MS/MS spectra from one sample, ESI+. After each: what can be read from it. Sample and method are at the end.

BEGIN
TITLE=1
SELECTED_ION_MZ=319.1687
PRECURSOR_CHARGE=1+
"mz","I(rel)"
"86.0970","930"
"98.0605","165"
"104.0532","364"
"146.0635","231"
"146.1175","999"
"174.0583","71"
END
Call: Likely formula C14H26N2O4S ([M+H]+, ion C14H27N2O4S+). Estimated probability 0.99. RT 6.3 min.
Possible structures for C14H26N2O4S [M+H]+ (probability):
- COC(=O)C(CC(C)C)NC(=O)C(CCSC)NC(C)=O (in silico) 20%
- other 80%
Fragment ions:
- 86.0970 = C5H12N+
- 98.0605 = C5H8NO+
- 104.0532 = C4H10NS+
- 146.0635 = C6H12NOS+
- 146.1175 = C7H16NO2+
- 174.0583 = C7H12NO2S+

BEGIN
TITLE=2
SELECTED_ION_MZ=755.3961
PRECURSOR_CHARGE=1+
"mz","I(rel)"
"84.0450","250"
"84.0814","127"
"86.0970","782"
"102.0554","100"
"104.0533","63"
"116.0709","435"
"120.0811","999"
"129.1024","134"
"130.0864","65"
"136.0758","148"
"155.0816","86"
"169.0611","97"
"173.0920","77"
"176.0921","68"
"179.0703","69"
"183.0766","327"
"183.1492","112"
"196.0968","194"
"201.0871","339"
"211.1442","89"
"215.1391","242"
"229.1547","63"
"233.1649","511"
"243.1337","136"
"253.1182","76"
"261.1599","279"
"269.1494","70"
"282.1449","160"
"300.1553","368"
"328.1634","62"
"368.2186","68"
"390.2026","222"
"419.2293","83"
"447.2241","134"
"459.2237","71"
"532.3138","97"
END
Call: Likely formula C38H54N6O10 ([M+H]+, ion C38H55N6O10+). Estimated probability 0.98. RT 6.5 min.
Fragment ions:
- 84.0450 = C4H6NO+
- 84.0814 = C5H10N+
- 86.0970 = C5H12N+
- 102.0554 = C4H8NO2+
- 116.0709 = C5H10NO2+
- 130.0864 = C6H12NO2+
- 136.0758 = C8H10NO+
- 155.0816 = C7H11N2O2+
- 169.0611 = C7H9N2O3+
- 173.0920 = C7H13N2O3+
- 176.0921 = C7H14NO4+
- 179.0703 = C10H11O3+
- 183.0766 = C8H11N2O3+
- 183.1492 = C10H19N2O+
- 196.0968 = C10H14NO3+
- 201.0871 = C8H13N2O4+
- 211.1442 = C11H19N2O2+
- 215.1391 = C10H19N2O3+
- 229.1547 = C11H21N2O3+
- 233.1649 = C14H21N2O+
- 243.1337 = C11H19N2O4+
- 253.1182 = C12H17N2O4+
- 261.1599 = C15H21N2O2+
- 269.1494 = C13H21N2O4+
- 282.1449 = C13H20N3O4+
- 300.1553 = C13H22N3O5+
- 368.2186 = C18H30N3O5+
- 390.2026 = C20H28N3O5+
- 419.2293 = C21H31N4O5+

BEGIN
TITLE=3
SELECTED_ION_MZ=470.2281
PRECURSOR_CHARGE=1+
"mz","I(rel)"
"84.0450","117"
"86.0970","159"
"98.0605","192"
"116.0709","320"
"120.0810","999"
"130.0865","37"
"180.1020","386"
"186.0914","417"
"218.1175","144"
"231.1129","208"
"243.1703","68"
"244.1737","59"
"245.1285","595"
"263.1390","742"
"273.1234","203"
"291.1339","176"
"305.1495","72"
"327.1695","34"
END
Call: Likely formula C25H31N3O6 ([M+H]+, ion C25H32N3O6+). Estimated probability 0.99. RT 6.1 min.
Possible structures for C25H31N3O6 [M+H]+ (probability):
- COC(=O)CCC(N)C(=O)NC(Cc1ccccc1)C(=O)NC(Cc1ccccc1)C(=O)OC (in silico) 12%
- other 88%
Fragment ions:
- 84.0450 = C4H6NO+
- 86.0970 = C5H12N+
- 98.0605 = C5H8NO+
- 116.0709 = C5H10NO2+
- 180.1020 = C10H14NO2+
- 186.0914 = C12H12NO+
- 218.1175 = C13H16NO2+
- 231.1129 = C13H15N2O2+
- 243.1703 = C12H23N2O3+
- 245.1285 = C14H17N2O2+
- 263.1390 = C14H19N2O3+
- 273.1234 = C15H17N2O3+
- 291.1339 = C15H19N2O4+
- 305.1495 = C16H21N2O4+

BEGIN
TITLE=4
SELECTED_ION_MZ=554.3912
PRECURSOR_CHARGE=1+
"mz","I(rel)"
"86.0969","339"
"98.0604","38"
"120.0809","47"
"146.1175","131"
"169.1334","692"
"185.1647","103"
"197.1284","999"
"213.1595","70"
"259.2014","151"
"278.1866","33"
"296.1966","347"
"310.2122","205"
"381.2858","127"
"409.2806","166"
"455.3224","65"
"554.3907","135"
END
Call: Likely formula C28H51N5O6 ([M+H]+, ion C28H52N5O6+). Estimated probability 0.98. RT 6.2 min.
Fragment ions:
- 86.0969 = C5H12N+
- 146.1175 = C7H16NO2+
- 169.1334 = C9H17N2O+
- 185.1647 = C10H21N2O+
- 197.1284 = C10H17N2O2+
- 213.1595 = C11H21N2O2+
- 259.2014 = C13H27N2O3+
- 296.1966 = C15H26N3O3+
- 310.2122 = C16H28N3O3+
- 381.2858 = C20H37N4O3+
- 409.2806 = C21H37N4O4+
- 455.3224 = C23H43N4O5+
- 554.3907 = C28H52N5O6+ (precursor)

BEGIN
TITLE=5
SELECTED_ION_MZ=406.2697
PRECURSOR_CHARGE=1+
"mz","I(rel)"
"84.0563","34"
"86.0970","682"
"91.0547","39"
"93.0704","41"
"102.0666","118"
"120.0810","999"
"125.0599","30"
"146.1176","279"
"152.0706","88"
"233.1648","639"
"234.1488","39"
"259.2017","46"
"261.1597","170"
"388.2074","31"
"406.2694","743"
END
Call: Likely formula C22H35N3O4 ([M+H]+, ion C22H36N3O4+). Estimated probability 0.96. RT 6.6 min.
Fragment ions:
- 86.0970 = C5H12N+
- 93.0704 = C7H9+
- 102.0666 = C3H8N3O+
- 146.1176 = C7H16NO2+
- 152.0706 = C8H10NO2+
- 233.1648 = C14H21N2O+
- 259.2017 = C13H27N2O3+
- 261.1597 = C15H21N2O2+
- 406.2694 = C22H36N3O4+ (precursor)

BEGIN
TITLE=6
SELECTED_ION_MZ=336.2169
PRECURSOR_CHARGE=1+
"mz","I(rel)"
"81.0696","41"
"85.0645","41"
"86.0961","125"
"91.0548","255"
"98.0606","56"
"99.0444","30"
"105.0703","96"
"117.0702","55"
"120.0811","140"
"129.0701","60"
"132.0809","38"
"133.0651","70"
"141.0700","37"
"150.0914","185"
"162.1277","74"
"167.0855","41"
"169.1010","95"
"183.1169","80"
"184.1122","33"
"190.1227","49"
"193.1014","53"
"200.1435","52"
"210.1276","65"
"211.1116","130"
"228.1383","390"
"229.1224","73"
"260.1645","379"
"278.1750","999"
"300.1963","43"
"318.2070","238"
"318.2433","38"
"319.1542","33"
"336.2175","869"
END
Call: Likely formula C19H29NO4 ([M+H]+, ion C19H30NO4+). Estimated probability 0.93. RT 6.3 min.
Fragment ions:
- 81.0696 = C6H9+
- 85.0645 = C5H9O+
- 86.0961 = C5H12N+
- 91.0548 = C7H7+
- 98.0606 = C5H8NO+
- 105.0703 = C8H9+
- 117.0702 = C9H9+
- 129.0701 = C10H9+
- 133.0651 = C9H9O+
- 150.0914 = C9H12NO+
- 162.1277 = C11H16N+
- 167.0855 = C13H11+
- 169.1010 = C13H13+
- 183.1169 = C14H15+
- 190.1227 = C12H16NO+
- 200.1435 = C14H18N+
- 260.1645 = C16H22NO2+
- 278.1750 = C16H24NO3+
- 300.1963 = C19H26NO2+
- 318.2070 = C19H28NO3+
- 336.2175 = C19H30NO4+ (precursor)

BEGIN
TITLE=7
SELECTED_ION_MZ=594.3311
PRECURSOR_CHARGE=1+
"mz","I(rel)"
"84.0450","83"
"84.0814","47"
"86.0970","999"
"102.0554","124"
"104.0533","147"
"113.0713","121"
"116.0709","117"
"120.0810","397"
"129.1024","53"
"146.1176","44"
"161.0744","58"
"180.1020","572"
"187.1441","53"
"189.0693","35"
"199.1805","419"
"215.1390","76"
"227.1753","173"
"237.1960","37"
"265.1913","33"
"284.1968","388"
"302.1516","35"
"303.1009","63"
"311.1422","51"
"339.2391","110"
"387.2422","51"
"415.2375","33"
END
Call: Likely formula C29H47N5O6S ([M+H]+, ion C29H48N5O6S+). Class: Polypeptides. Estimated probability 1.00. RT 6.4 min.
Fragment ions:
- 84.0450 = C4H6NO+
- 84.0814 = C5H10N+
- 86.0970 = C5H12N+
- 102.0554 = C4H8NO2+
- 104.0533 = C4H10NS+
- 113.0713 = C5H9N2O+
- 116.0709 = C5H10NO2+
- 146.1176 = C7H16NO2+
- 161.0744 = C6H13N2OS+
- 180.1020 = C10H14NO2+
- 187.1441 = C9H19N2O2+
- 199.1805 = C11H23N2O+
- 215.1390 = C10H19N2O3+
- 227.1753 = C12H23N2O2+
- 284.1968 = C14H26N3O3+
- 311.1422 = C15H23N2O3S+
- 339.2391 = C17H31N4O3+

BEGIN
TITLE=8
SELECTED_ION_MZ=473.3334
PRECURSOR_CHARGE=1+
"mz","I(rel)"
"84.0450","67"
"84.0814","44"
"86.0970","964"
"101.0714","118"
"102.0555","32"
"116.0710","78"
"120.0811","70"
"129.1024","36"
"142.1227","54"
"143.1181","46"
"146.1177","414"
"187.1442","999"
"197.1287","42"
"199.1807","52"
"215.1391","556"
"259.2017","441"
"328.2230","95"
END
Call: Likely formula C23H44N4O6 ([M+H]+, ion C23H45N4O6+). Estimated probability 0.99. RT 6.2 min.
Possible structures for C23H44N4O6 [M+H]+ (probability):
- COC(=O)C(CC(C)C)NC(=O)C(CC(C)C)NC(=O)C(CC(C)C)NC(=O)C(N)C(C)O (in silico) 10%
- other 90%
Fragment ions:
- 84.0450 = C4H6NO+
- 84.0814 = C5H10N+
- 86.0970 = C5H12N+
- 101.0714 = C4H9N2O+
- 116.0710 = C5H10NO2+
- 142.1227 = C8H16NO+
- 143.1181 = C7H15N2O+
- 146.1177 = C7H16NO2+
- 187.1442 = C9H19N2O2+
- 197.1287 = C10H17N2O2+
- 199.1807 = C11H23N2O+
- 215.1391 = C10H19N2O3+
- 259.2017 = C13H27N2O3+
- 328.2230 = C16H30N3O4+

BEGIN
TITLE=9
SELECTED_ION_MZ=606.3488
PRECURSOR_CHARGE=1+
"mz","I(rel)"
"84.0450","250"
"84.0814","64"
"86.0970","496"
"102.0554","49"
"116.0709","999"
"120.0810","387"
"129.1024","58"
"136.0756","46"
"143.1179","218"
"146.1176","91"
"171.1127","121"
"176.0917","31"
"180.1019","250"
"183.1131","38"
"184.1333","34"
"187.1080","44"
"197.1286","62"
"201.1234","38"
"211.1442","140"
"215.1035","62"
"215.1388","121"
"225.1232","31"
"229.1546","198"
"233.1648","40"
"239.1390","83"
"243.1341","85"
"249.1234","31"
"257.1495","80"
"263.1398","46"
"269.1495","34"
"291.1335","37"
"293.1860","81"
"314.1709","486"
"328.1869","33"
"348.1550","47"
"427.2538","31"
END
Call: Likely formula C30H47N5O8 ([M+H]+, ion C30H48N5O8+). Estimated probability 0.97. RT 6.5 min.
Fragment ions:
- 84.0450 = C4H6NO+
- 84.0814 = C5H10N+
- 86.0970 = C5H12N+
- 102.0554 = C4H8NO2+
- 116.0709 = C5H10NO2+
- 136.0756 = C8H10NO+
- 143.1179 = C7H15N2O+
- 146.1176 = C7H16NO2+
- 171.1127 = C8H15N2O2+
- 180.1019 = C10H14NO2+
- 187.1080 = C8H15N2O3+
- 197.1286 = C10H17N2O2+
- 211.1442 = C11H19N2O2+
- 215.1035 = C9H15N2O4+
- 215.1388 = C10H19N2O3+
- 229.1546 = C11H21N2O3+
- 233.1648 = C14H21N2O+
- 239.1390 = C12H19N2O3+
- 243.1341 = C11H19N2O4+
- 257.1495 = C12H21N2O4+
- 263.1398 = C14H19N2O3+
- 293.1860 = C16H25N2O3+
- 314.1709 = C14H24N3O5+
- 348.1550 = C17H22N3O5+

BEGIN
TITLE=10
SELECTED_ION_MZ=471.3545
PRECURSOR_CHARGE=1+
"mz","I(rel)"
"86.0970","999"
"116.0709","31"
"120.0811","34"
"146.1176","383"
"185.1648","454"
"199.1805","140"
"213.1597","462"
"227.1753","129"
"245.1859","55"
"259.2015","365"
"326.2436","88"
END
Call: Likely formula C24H46N4O5 ([M+H]+, ion C24H47N4O5+). Estimated probability 0.95. RT 6.6 min.
Fragment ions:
- 86.0970 = C5H12N+
- 146.1176 = C7H16NO2+
- 185.1648 = C10H21N2O+
- 199.1805 = C11H23N2O+
- 213.1597 = C11H21N2O2+
- 227.1753 = C12H23N2O2+
- 245.1859 = C12H25N2O3+
- 259.2015 = C13H27N2O3+
- 326.2436 = C17H32N3O3+

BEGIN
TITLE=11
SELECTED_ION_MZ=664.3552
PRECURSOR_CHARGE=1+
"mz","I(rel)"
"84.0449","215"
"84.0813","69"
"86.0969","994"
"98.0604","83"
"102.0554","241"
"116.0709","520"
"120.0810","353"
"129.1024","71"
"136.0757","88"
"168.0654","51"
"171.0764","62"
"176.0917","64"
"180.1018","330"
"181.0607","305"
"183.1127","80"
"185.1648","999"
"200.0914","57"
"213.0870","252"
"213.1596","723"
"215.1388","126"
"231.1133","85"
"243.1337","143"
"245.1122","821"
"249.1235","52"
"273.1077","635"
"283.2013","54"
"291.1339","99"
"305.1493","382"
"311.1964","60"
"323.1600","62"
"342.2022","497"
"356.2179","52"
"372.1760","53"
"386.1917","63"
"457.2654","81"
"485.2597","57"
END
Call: Likely formula C32H49N5O10 ([M+H]+, ion C32H50N5O10+). Estimated probability 0.97. RT 6.2 min.
Fragment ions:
- 84.0449 = C4H6NO+
- 84.0813 = C5H10N+
- 86.0969 = C5H12N+
- 98.0604 = C5H8NO+
- 102.0554 = C4H8NO2+
- 116.0709 = C5H10NO2+
- 136.0757 = C8H10NO+
- 168.0654 = C8H10NO3+
- 171.0764 = C7H11N2O3+
- 176.0917 = C7H14NO4+
- 180.1018 = C10H14NO2+
- 181.0607 = C8H9N2O3+
- 183.1127 = C9H15N2O2+
- 185.1648 = C10H21N2O+
- 200.0914 = C9H14NO4+
- 213.0870 = C9H13N2O4+
- 213.1596 = C11H21N2O2+
- 215.1388 = C10H19N2O3+
- 231.1133 = C13H15N2O2+
- 243.1337 = C11H19N2O4+
- 245.1122 = C8H15N5O4+•
- 249.1235 = C13H17N2O3+
- 273.1077 = C11H17N2O6+
- 283.2013 = C15H27N2O3+
- 291.1339 = C15H19N2O4+
- 305.1493 = C16H21N2O4+
- 311.1964 = C16H27N2O4+
- 323.1600 = C16H23N2O5+
- 342.2022 = C16H28N3O5+
- 356.2179 = C17H30N3O5+
- 372.1760 = C16H26N3O7+
- 386.1917 = C17H28N3O7+
- 457.2654 = C21H37N4O7+
- 485.2597 = C22H37N4O8+

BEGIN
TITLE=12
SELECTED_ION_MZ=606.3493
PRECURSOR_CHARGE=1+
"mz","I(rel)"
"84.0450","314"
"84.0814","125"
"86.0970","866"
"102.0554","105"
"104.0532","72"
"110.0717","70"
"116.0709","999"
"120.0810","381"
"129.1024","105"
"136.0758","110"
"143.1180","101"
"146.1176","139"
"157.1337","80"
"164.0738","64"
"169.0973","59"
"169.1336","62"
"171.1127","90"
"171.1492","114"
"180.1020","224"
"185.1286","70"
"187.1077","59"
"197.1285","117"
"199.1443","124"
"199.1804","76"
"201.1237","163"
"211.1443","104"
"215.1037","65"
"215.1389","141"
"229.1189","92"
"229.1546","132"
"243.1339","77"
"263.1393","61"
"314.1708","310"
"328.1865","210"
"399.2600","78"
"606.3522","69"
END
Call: Likely formula C30H47N5O8 ([M+H]+, ion C30H48N5O8+). Estimated probability 0.94. RT 6.1 min.
Fragment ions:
- 84.0450 = C4H6NO+
- 84.0814 = C5H10N+
- 86.0970 = C5H12N+
- 102.0554 = C4H8NO2+
- 110.0717 = C5H8N3+
- 116.0709 = C5H10NO2+
- 136.0758 = C8H10NO+
- 143.1180 = C7H15N2O+
- 146.1176 = C7H16NO2+
- 157.1337 = C8H17N2O+
- 169.0973 = C8H13N2O2+
- 169.1336 = C9H17N2O+
- 171.1127 = C8H15N2O2+
- 171.1492 = C9H19N2O+
- 180.1020 = C10H14NO2+
- 185.1286 = C9H17N2O2+
- 187.1077 = C8H15N2O3+
- 197.1285 = C10H17N2O2+
- 199.1443 = C10H19N2O2+
- 199.1804 = C11H23N2O+
- 201.1237 = C9H17N2O3+
- 211.1443 = C11H19N2O2+
- 215.1037 = C9H15N2O4+
- 215.1389 = C10H19N2O3+
- 229.1189 = C10H17N2O4+
- 229.1546 = C11H21N2O3+
- 243.1339 = C11H19N2O4+
- 263.1393 = C14H19N2O3+
- 314.1708 = C14H24N3O5+
- 328.1865 = C15H26N3O5+
- 399.2600 = C19H35N4O5+
- 606.3522 = C30H48N5O8+ (precursor)

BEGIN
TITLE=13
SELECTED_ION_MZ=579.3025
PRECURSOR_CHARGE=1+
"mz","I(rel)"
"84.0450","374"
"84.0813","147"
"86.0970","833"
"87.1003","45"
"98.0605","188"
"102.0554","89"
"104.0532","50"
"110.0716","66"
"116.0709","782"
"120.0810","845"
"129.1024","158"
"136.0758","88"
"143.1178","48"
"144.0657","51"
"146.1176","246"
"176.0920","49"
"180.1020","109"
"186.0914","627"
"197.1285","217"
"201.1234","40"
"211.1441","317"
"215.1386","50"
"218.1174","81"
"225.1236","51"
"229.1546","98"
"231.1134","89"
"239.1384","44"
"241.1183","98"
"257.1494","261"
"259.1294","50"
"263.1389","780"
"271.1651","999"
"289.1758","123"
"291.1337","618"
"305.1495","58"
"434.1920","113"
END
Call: Likely formula C28H42N4O9 ([M+H]+, ion C28H43N4O9+). Estimated probability 0.99. RT 6.1 min.
Fragment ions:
- 84.0450 = C4H6NO+
- 84.0813 = C5H10N+
- 86.0970 = C5H12N+
- 98.0605 = C5H8NO+
- 102.0554 = C4H8NO2+
- 110.0716 = C5H8N3+
- 116.0709 = C5H10NO2+
- 136.0758 = C8H10NO+
- 143.1178 = C7H15N2O+
- 144.0657 = C6H10NO3+
- 146.1176 = C7H16NO2+
- 176.0920 = C7H14NO4+
- 180.1020 = C10H14NO2+
- 186.0914 = C12H12NO+
- 197.1285 = C10H17N2O2+
- 201.1234 = C9H17N2O3+
- 211.1441 = C11H19N2O2+
- 215.1386 = C10H19N2O3+
- 218.1174 = C13H16NO2+
- 225.1236 = C11H17N2O3+
- 229.1546 = C11H21N2O3+
- 231.1134 = C13H15N2O2+
- 239.1384 = C12H19N2O3+
- 241.1183 = C11H17N2O4+
- 257.1494 = C12H21N2O4+
- 259.1294 = C11H19N2O5+
- 263.1389 = C14H19N2O3+
- 271.1651 = C13H23N2O4+
- 289.1758 = C13H25N2O5+
- 291.1337 = C15H19N2O4+
- 305.1495 = C16H21N2O4+
- 434.1920 = C21H28N3O7+

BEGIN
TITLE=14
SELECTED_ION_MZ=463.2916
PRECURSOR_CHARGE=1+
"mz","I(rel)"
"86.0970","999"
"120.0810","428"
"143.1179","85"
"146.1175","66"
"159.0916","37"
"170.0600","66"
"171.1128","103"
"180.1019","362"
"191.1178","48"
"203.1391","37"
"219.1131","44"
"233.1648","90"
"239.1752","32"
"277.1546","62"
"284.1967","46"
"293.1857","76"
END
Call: Likely formula C24H38N4O5 ([M+H]+, ion C24H39N4O5+). Estimated probability 0.91. RT 6.1 min.
Fragment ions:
- 86.0970 = C5H12N+
- 143.1179 = C7H15N2O+
- 146.1175 = C7H16NO2+
- 170.0600 = C11H8NO+
- 171.1128 = C8H15N2O2+
- 180.1019 = C10H14NO2+
- 191.1178 = C11H15N2O+
- 219.1131 = C12H15N2O2+
- 233.1648 = C14H21N2O+
- 277.1546 = C15H21N2O3+
- 284.1967 = C14H26N3O3+
- 293.1857 = C16H25N2O3+

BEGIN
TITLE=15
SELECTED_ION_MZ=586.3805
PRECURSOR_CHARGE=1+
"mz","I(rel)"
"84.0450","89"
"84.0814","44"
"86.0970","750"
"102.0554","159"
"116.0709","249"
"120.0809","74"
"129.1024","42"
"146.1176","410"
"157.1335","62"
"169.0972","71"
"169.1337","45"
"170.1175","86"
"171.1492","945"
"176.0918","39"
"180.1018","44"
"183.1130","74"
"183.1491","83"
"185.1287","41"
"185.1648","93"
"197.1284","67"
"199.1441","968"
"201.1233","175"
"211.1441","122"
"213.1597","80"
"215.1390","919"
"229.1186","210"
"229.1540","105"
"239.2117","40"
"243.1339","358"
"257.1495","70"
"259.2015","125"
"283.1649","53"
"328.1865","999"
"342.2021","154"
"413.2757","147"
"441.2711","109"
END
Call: Likely formula C28H51N5O8 ([M+H]+, ion C28H52N5O8+). Estimated probability 0.97. RT 6.4 min.
Fragment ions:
- 84.0450 = C4H6NO+
- 84.0814 = C5H10N+
- 86.0970 = C5H12N+
- 102.0554 = C4H8NO2+
- 116.0709 = C5H10NO2+
- 146.1176 = C7H16NO2+
- 157.1335 = C8H17N2O+
- 169.0972 = C8H13N2O2+
- 169.1337 = C9H17N2O+
- 170.1175 = C9H16NO2+
- 171.1492 = C9H19N2O+
- 180.1018 = C10H14NO2+
- 183.1130 = C9H15N2O2+
- 183.1491 = C10H19N2O+
- 185.1287 = C9H17N2O2+
- 185.1648 = C10H21N2O+
- 197.1284 = C10H17N2O2+
- 199.1441 = C10H19N2O2+
- 201.1233 = C9H17N2O3+
- 211.1441 = C11H19N2O2+
- 213.1597 = C11H21N2O2+
- 215.1390 = C10H19N2O3+
- 229.1186 = C10H17N2O4+
- 229.1540 = C11H21N2O3+
- 243.1339 = C11H19N2O4+
- 257.1495 = C12H21N2O4+
- 259.2015 = C13H27N2O3+
- 283.1649 = C14H23N2O4+
- 328.1865 = C15H26N3O5+
- 342.2021 = C16H28N3O5+
- 413.2757 = C20H37N4O5+
- 441.2711 = C21H37N4O6+

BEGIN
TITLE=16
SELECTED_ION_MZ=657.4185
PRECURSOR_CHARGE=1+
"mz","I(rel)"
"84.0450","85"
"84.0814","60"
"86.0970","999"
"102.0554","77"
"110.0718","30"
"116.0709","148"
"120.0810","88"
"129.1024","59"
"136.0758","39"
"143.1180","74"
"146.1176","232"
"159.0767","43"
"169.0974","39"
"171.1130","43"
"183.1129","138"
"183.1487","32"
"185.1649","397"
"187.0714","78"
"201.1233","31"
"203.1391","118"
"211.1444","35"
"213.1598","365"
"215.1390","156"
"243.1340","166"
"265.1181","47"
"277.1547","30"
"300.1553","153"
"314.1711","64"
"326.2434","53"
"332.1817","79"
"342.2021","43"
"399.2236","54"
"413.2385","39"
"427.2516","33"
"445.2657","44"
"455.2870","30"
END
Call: Likely formula C31H56N6O9 ([M+H]+, ion C31H57N6O9+). Estimated probability 0.93. RT 6.4 min.
Fragment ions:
- 84.0450 = C4H6NO+
- 84.0814 = C5H10N+
- 86.0970 = C5H12N+
- 102.0554 = C4H8NO2+
- 116.0709 = C5H10NO2+
- 143.1180 = C7H15N2O+
- 146.1176 = C7H16NO2+
- 159.0767 = C6H11N2O3+
- 171.1130 = C8H15N2O2+
- 183.1129 = C9H15N2O2+
- 185.1649 = C10H21N2O+
- 187.0714 = C7H11N2O4+
- 203.1391 = C9H19N2O3+
- 213.1598 = C11H21N2O2+
- 215.1390 = C10H19N2O3+
- 243.1340 = C11H19N2O4+
- 265.1181 = C13H17N2O4+
- 300.1553 = C13H22N3O5+
- 314.1711 = C14H24N3O5+
- 326.2434 = C17H32N3O3+
- 332.1817 = C14H26N3O6+
- 342.2021 = C16H28N3O5+
- 399.2236 = C18H31N4O6+
- 445.2657 = C20H37N4O7+

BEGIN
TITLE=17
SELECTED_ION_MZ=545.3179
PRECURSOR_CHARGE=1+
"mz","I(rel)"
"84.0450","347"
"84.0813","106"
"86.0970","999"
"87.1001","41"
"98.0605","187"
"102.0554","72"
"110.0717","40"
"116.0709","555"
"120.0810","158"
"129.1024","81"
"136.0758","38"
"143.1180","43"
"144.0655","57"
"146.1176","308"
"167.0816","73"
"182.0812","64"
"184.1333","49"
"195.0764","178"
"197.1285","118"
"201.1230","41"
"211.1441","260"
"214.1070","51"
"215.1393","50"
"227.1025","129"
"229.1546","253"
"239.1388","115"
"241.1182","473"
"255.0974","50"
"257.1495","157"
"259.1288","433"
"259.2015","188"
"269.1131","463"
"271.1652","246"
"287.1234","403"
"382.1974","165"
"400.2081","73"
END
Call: Likely formula C25H44N4O9 ([M+H]+, ion C25H45N4O9+). Class: Polypeptides. Estimated probability 0.95. RT 6.1 min.
Possible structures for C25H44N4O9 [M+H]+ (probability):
- COC(=O)CCC(N)C(=O)NC(CCC(=O)OC)C(=O)NC(CC(C)C)C(=O)NC(CC(C)C)C(=O)OC (in silico) 11%
- other 89%
Fragment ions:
- 84.0450 = C4H6NO+
- 84.0813 = C5H10N+
- 86.0970 = C5H12N+
- 98.0605 = C5H8NO+
- 102.0554 = C4H8NO2+
- 116.0709 = C5H10NO2+
- 143.1180 = C7H15N2O+
- 144.0655 = C6H10NO3+
- 146.1176 = C7H16NO2+
- 167.0816 = C8H11N2O2+
- 182.0812 = C9H12NO3+
- 184.1333 = C10H18NO2+
- 195.0764 = C9H11N2O3+
- 197.1285 = C10H17N2O2+
- 201.1230 = C9H17N2O3+
- 211.1441 = C11H19N2O2+
- 214.1070 = C10H16NO4+
- 215.1393 = C10H19N2O3+
- 227.1025 = C10H15N2O4+
- 229.1546 = C11H21N2O3+
- 239.1388 = C12H19N2O3+
- 241.1182 = C11H17N2O4+
- 255.0974 = C11H15N2O5+
- 257.1495 = C12H21N2O4+
- 259.1288 = C11H19N2O5+
- 259.2015 = C13H27N2O3+
- 269.1131 = C12H17N2O5+
- 271.1652 = C13H23N2O4+
- 287.1234 = C12H19N2O6+
- 382.1974 = C18H28N3O6+
- 400.2081 = C18H30N3O7+

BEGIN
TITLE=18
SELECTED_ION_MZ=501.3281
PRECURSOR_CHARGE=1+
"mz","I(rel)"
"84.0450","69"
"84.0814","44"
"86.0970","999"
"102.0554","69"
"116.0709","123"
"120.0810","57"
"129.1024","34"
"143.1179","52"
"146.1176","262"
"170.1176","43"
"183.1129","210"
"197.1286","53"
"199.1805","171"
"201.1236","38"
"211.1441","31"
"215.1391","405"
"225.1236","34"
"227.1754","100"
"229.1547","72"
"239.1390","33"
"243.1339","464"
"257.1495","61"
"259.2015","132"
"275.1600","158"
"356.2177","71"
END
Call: Likely formula C24H44N4O7 ([M+H]+, ion C24H45N4O7+). Estimated probability 0.93. RT 6.3 min.
Fragment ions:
- 84.0450 = C4H6NO+
- 84.0814 = C5H10N+
- 86.0970 = C5H12N+
- 102.0554 = C4H8NO2+
- 116.0709 = C5H10NO2+
- 143.1179 = C7H15N2O+
- 146.1176 = C7H16NO2+
- 170.1176 = C9H16NO2+
- 183.1129 = C9H15N2O2+
- 197.1286 = C10H17N2O2+
- 199.1805 = C11H23N2O+
- 215.1391 = C10H19N2O3+
- 227.1754 = C12H23N2O2+
- 229.1547 = C11H21N2O3+
- 243.1339 = C11H19N2O4+
- 257.1495 = C12H21N2O4+
- 259.2015 = C13H27N2O3+
- 275.1600 = C12H23N2O5+
- 356.2177 = C17H30N3O5+

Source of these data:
Species named by the depositors: Lingulodinium
Mass spectrometer: Q Exactive
Study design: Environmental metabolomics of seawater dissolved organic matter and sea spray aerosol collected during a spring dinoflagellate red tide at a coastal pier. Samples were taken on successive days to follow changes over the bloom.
Method: positive mode
Material: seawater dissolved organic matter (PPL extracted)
Setting: coastal pier, red tide bloom
Dataset: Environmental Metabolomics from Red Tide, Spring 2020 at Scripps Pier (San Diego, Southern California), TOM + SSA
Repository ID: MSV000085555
